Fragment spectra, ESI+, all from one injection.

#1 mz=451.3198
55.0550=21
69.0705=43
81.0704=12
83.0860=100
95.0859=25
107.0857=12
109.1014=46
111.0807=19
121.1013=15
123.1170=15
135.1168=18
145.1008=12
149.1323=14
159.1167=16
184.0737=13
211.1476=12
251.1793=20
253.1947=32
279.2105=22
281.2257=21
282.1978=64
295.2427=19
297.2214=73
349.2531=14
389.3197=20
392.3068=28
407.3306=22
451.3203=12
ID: Composition C30H43O3+; not identified further. Estimated probability 0.97. RT 760 s. Energy setting: 30.
Fragment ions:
- 55.0550 = C4H7+
- 69.0705 = C5H9+
- 81.0704 = C6H9+
- 83.0860 = C6H11+
- 95.0859 = C7H11+
- 107.0857 = C8H11+
- 109.1014 = C8H13+
- 111.0807 = C7H11O+
- 121.1013 = C9H13+
- 123.1170 = C9H15+
- 135.1168 = C10H15+
- 145.1008 = C11H13+
- 149.1323 = C11H17+
- 159.1167 = C12H15+
- 211.1476 = C16H19+
- 251.1793 = C19H23+
- 253.1947 = C19H25+ loss of C11H18O3
- 279.2105 = C21H27+ loss of C9H16O3
- 281.2257 = C21H29+ loss of C9H14O3
- 282.1978 = C20H26O+•
- 295.2427 = C22H31+ loss of C8H12O3
- 297.2214 = C21H29O+ loss of C9H14O2
- 349.2531 = C25H33O+ loss of C5H10O2
- 389.3197 = C29H41+ loss of CH2O3
- 392.3068 = C28H40O+•
- 407.3306 = C29H43O+ loss of CO2
- 451.3203 = precursor

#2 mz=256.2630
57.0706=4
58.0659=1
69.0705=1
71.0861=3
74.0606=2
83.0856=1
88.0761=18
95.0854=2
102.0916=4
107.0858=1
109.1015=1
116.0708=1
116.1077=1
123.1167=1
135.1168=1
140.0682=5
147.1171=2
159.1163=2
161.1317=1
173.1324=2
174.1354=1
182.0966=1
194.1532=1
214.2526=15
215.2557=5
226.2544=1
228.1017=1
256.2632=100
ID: Ion C16H34NO+, likely [M+H]+ of C16H33NO; structure open. Estimated probability 0.92. RT 764 s. Energy setting: 30.
Fragment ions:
- 57.0706 = C4H9+ loss of C12H25NO
- 58.0659 = C3H8N+ loss of C13H26O
- 69.0705 = C5H9+ loss of C11H25NO
- 71.0861 = C5H11+ loss of C11H23NO
- 74.0606 = C3H8NO+ loss of C13H26
- 83.0856 = C6H11+ loss of C10H23NO
- 88.0761 = C4H10NO+ loss of C12H24
- 95.0854 = C7H11+ loss of C9H23NO
- 102.0916 = C5H12NO+ loss of C11H22
- 109.1015 = C8H13+ loss of C8H21NO
- 116.1077 = C6H14NO+ loss of C10H20
- 123.1167 = C9H15+ loss of C7H19NO
- 135.1168 = C10H15+ loss of C6H19NO
- 214.2526 = C14H32N+ loss of C2H2O
- 256.2632 = precursor

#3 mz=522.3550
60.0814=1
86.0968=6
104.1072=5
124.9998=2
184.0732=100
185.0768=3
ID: LPC 18:1, C26H52NO7P, [M+H]+; lysophosphatidylcholine by its class-specific fragments. RT 771 s. Energy setting: 30.
Fragment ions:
- 86.0968 = C5H12N+
- 104.1072 = C5H14NO+
- 184.0732 = C5H15NO4P+

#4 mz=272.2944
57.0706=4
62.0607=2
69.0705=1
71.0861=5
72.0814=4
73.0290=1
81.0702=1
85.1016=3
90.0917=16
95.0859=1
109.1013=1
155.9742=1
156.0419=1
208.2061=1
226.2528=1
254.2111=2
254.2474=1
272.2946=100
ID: Composition C17H38NO+; not identified further. Estimated probability 1.00. RT 767 s. Energy setting: 30.
Fragment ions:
- 57.0706 = C4H9+
- 62.0607 = C2H8NO+
- 69.0705 = C5H9+
- 71.0861 = C5H11+
- 72.0814 = C4H10N+
- 85.1016 = C6H13+ loss of C11H25NO
- 90.0917 = C4H12NO+ loss of C13H26
- 95.0859 = C7H11+ loss of C10H27NO
- 109.1013 = C8H13+ loss of C9H25NO
- 226.2528 = C15H32N+ loss of C2H6O
- 272.2946 = precursor

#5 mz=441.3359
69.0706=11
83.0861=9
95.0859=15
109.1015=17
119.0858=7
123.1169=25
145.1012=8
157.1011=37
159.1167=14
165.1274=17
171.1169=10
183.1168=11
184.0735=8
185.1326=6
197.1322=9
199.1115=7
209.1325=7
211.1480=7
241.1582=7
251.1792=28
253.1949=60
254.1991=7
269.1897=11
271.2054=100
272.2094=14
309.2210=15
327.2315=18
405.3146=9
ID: Composition C29H45O3+; not identified further. Estimated probability 0.96. RT 760 s. Energy setting: 30.
Fragment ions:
- 69.0706 = C5H9+
- 83.0861 = C6H11+
- 95.0859 = C7H11+
- 109.1015 = C8H13+
- 119.0858 = C9H11+
- 123.1169 = C9H15+
- 145.1012 = C11H13+
- 157.1011 = C12H13+
- 159.1167 = C12H15+
- 165.1274 = C11H17O+
- 171.1169 = C13H15+
- 183.1168 = C14H15+
- 185.1326 = C14H17+
- 197.1322 = C15H17+
- 199.1115 = C14H15O+
- 209.1325 = C16H17+
- 211.1480 = C16H19+
- 241.1582 = C17H21O+
- 251.1792 = C19H23+ loss of C10H22O3
- 253.1949 = C19H25+ loss of C10H20O3
- 269.1897 = C19H25O+ loss of C10H20O2
- 271.2054 = C19H27O+ loss of C10H18O2
- 309.2210 = C22H29O+ loss of C7H16O2
- 327.2315 = C22H31O2+ loss of C7H14O
- 405.3146 = C29H41O+ loss of 2 H2O

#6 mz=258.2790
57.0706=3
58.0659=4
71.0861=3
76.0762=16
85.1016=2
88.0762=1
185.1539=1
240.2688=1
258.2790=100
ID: Composition C16H36NO+; not identified further. Estimated probability 1.00. RT 758 s. Energy setting: 30.
Fragment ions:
- 57.0706 = C4H9+
- 58.0659 = C3H8N+
- 71.0861 = C5H11+ loss of C11H25NO
- 76.0762 = C3H10NO+ loss of C13H26
- 85.1016 = C6H13+ loss of C10H23NO
- 258.2790 = precursor

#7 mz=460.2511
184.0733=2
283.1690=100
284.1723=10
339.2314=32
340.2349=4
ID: Not annotated. RT 770 s. Energy setting: 30.

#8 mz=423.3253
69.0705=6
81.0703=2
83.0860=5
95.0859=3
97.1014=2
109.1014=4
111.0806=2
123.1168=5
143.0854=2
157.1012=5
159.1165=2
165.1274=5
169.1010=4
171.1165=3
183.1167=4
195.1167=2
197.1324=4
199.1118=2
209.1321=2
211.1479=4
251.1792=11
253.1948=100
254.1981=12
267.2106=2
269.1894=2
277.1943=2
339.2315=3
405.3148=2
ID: Composition C29H43O2+; not identified further. Estimated probability 0.95. RT 759 s. Energy setting: 30.
Fragment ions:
- 69.0705 = C5H9+
- 83.0860 = C6H11+
- 123.1168 = C9H15+
- 157.1012 = C12H13+
- 165.1274 = C11H17O+
- 251.1792 = C19H23+ loss of C10H20O2
- 253.1948 = C19H25+ loss of C10H18O2

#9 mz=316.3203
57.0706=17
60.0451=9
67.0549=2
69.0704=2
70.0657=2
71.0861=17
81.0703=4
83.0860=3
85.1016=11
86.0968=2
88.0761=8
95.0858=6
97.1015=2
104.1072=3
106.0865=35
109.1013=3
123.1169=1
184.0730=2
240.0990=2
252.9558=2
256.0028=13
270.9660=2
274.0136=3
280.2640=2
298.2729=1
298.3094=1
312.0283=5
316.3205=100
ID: Composition C19H42NO2+; not identified further. Class: Fatty Acyls. Estimated probability 0.99. RT 772 s. Energy setting: 30.
Fragment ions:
- 57.0706 = C4H9+
- 67.0549 = C5H7+
- 69.0704 = C5H9+
- 71.0861 = C5H11+
- 81.0703 = C6H9+
- 83.0860 = C6H11+
- 85.1016 = C6H13+
- 95.0858 = C7H11+
- 97.1015 = C7H13+
- 109.1013 = C8H13+
- 316.3205 = precursor

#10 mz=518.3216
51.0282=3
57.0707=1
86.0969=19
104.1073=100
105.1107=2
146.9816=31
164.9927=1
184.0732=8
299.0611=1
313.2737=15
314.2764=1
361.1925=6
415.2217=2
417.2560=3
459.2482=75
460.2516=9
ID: [M+Na]+ of LPC 16:0, C24H50NO7P; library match, given at the level the spectrum supports. (lysophosphatidylcholine). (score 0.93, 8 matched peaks). RT 768 s. Energy setting: 30.
Fragment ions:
- 57.0707 = C4H9+
- 86.0969 = C5H12N+
- 104.1073 = C5H14NO+
- 146.9816 = C2H5NaO4P+
- 313.2737 = C19H37O3+
- 415.2217 = C19H37NaO6P+ loss of C5H13NO
- 459.2482 = C21H41NaO7P+ loss of C3H9N

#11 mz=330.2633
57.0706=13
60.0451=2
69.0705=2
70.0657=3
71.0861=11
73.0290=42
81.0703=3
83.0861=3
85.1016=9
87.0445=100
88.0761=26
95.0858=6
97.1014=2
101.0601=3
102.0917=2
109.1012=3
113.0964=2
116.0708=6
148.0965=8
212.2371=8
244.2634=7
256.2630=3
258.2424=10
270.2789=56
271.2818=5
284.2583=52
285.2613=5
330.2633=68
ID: Ion C18H36NO4+, likely [M+H]+ of C18H35NO4; structure open. Estimated probability 0.81. RT 768 s. Energy setting: 30.
Fragment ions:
- 57.0706 = C4H9+
- 71.0861 = C5H11+
- 73.0290 = C3H5O2+
- 85.1016 = C6H13+
- 87.0445 = C4H7O2+
- 88.0761 = C4H10NO+
- 95.0858 = C7H11+
- 116.0708 = C5H10NO2+
- 148.0965 = C6H14NO3+ loss of C12H22O
- 212.2371 = C14H30N+ loss of C4H6O4
- 244.2634 = C15H34NO+ loss of C3H2O3
- 258.2424 = C15H32NO2+ loss of C3H4O2
- 284.2583 = C17H34NO2+ loss of CH2O2
- 330.2633 = precursor

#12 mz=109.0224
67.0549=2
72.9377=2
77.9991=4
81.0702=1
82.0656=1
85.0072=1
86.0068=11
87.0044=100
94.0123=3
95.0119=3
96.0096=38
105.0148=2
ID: No confident match or formula. RT 757 s. Energy setting: 30.

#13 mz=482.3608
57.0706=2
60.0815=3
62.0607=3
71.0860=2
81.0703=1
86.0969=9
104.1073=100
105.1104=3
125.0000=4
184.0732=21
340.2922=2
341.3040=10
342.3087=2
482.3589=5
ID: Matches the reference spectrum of LPC O-16:0: C24H52NO6P, ion [M+H]+. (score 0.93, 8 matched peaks). RT 764 s. Energy setting: 30.
Fragment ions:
- 57.0706 = C4H9+
- 60.0815 = C3H10N+
- 71.0860 = C5H11+
- 86.0969 = C5H12N+
- 104.1073 = C5H14NO+
- 125.0000 = C2H6O4P+
- 184.0732 = C5H15NO4P+
- 482.3589 = precursor

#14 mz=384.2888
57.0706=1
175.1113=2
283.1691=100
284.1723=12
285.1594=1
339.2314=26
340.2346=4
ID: Composition C25H38NO2+; not identified further. Estimated probability 0.97. RT 758 s. Energy setting: 30.
Fragment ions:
- 283.1691 = C19H23O2+ loss of C6H15N
- 339.2314 = C23H31O2+ loss of C2H7N

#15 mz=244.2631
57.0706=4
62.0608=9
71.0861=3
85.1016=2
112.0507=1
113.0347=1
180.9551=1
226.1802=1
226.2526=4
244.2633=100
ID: Ion C15H34NO+, likely [M+H]+ of C15H33NO; structure open. Estimated probability 0.96. RT 767 s. Energy setting: 30.
Fragment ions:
- 57.0706 = C4H9+ loss of C11H25NO
- 62.0608 = C2H8NO+ loss of C13H26
- 71.0861 = C5H11+ loss of C10H23NO
- 85.1016 = C6H13+ loss of C9H21NO
- 226.2526 = C15H32N+ loss of H2O
- 244.2633 = precursor
Candidates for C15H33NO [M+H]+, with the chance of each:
- 2-(tridecan-2-ylamino)ethanol, CCCCCCCCCCCC(C)NCCO (15%)
- other (85%)

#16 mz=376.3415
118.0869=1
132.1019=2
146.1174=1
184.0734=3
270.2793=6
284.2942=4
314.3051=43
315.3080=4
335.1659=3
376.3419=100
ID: Composition C21H46NO4+; not identified further. Estimated probability 0.99. RT 761 s. Energy setting: 30.
Fragment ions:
- 132.1019 = C6H14NO2+
- 270.2793 = C17H36NO+ loss of C4H10O3
- 284.2942 = C18H38NO+ loss of C3H8O3
- 314.3051 = C19H40NO2+ loss of C2H6O2
- 376.3419 = precursor

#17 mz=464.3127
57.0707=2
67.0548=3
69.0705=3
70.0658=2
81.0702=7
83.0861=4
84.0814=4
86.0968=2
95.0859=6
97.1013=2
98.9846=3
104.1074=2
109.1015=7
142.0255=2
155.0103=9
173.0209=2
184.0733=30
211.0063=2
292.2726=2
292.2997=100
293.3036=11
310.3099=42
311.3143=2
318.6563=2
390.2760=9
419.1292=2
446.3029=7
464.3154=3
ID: Ion C23H47NO6P+, likely [M+H]+ of C23H46NO6P; structure open. Class: Glycerophospholipids. Estimated probability 0.95. RT 763 s. Energy setting: 30.
Fragment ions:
- 81.0702 = C6H9+
- 95.0859 = C7H11+
- 109.1015 = C8H13+
- 155.0103 = C3H8O5P+
- 184.0733 = C5H15NO4P+
- 292.2997 = C20H38N+ loss of C3H9O6P
- 310.3099 = C20H40NO+ loss of C3H7O5P
- 390.2760 = C20H41NO4P+ loss of C3H6O2
- 446.3029 = C23H45NO5P+ loss of H2O
- 464.3154 = precursor
Candidates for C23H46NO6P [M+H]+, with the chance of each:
- CCCCCC=CCC=CCCCCCCCCNCCOP(=O)(O)OCC(O)CO (in silico) (13%)
- other (87%)

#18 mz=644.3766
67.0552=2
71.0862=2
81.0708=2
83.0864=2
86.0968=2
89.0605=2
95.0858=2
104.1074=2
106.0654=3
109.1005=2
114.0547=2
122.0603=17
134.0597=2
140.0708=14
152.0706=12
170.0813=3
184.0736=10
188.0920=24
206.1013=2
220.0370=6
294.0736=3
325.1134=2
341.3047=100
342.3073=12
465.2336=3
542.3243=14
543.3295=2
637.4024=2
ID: Ion C29H59NO12P+, likely [M+H]+ of C29H58NO12P; structure open. Class: Glycerophospholipids. Estimated probability 0.92. RT 765 s. Energy setting: 30.
Fragment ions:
- 122.0603 = C7H8NO+
- 140.0708 = C7H10NO2+
- 152.0706 = C8H10NO2+
- 184.0736 = C5H15NO4P+
- 188.0920 = C8H14NO4+
- 220.0370 = C7H11NO5P+
- 341.3047 = C21H41O3+
- 542.3243 = C28H49NO7P+ loss of CH10O5
Candidates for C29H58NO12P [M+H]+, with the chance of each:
- CCCCCCCCCCCCCCCCCC(=O)OCC(O)COP(=O)(O)OCCNCC1(O)OCC(O)C(O)C1O (19%)
- CCCCCCCCCCCCCCCCCC(=O)OC(CO)COP(=O)(O)OCCNCC1(O)OCC(O)C(O)C1O (15%)
- other (66%)

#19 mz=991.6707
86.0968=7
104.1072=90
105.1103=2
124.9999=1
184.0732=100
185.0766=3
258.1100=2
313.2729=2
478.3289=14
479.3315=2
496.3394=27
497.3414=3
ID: Composition C48H101N2O14P2+; not identified further. Estimated probability 0.98. RT 772 s. Energy setting: 30.
Fragment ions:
- 86.0968 = C5H12N+
- 104.1072 = C5H14NO+
- 184.0732 = C5H15NO4P+
- 478.3289 = C24H49NO6P+
- 496.3394 = C24H51NO7P+

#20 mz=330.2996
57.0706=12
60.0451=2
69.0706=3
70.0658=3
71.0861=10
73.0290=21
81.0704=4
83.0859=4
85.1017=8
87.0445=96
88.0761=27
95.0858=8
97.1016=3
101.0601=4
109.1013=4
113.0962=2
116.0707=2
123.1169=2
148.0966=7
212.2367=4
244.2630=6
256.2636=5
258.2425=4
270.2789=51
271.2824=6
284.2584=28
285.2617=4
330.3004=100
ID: Composition C19H40NO3+; not identified further. Estimated probability 0.96. RT 770 s. Energy setting: 30.
Fragment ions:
- 57.0706 = C4H9+
- 71.0861 = C5H11+
- 73.0290 = C3H5O2+
- 81.0704 = C6H9+
- 83.0859 = C6H11+
- 85.1017 = C6H13+
- 87.0445 = C4H7O2+
- 88.0761 = C4H10NO+
- 95.0858 = C7H11+
- 101.0601 = C5H9O2+
- 109.1013 = C8H13+
- 148.0966 = C6H14NO3+ loss of C13H26
- 212.2367 = C14H30N+ loss of C5H10O3
- 244.2630 = C15H34NO+ loss of C4H6O2
- 256.2636 = C16H34NO+ loss of C3H6O2
- 258.2425 = C15H32NO2+ loss of C4H8O
- 270.2789 = C17H36NO+ loss of C2H4O2
- 284.2584 = C17H34NO2+ loss of C2H6O
- 330.3004 = precursor

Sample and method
Organism: Mus musculus
MS platform: Thermo Q Exactive Orbitrap
Sample: treatment: sham surgery; material: kidney; time: day 21 after surgery; method: positive mode; strain: C57BL/6
Data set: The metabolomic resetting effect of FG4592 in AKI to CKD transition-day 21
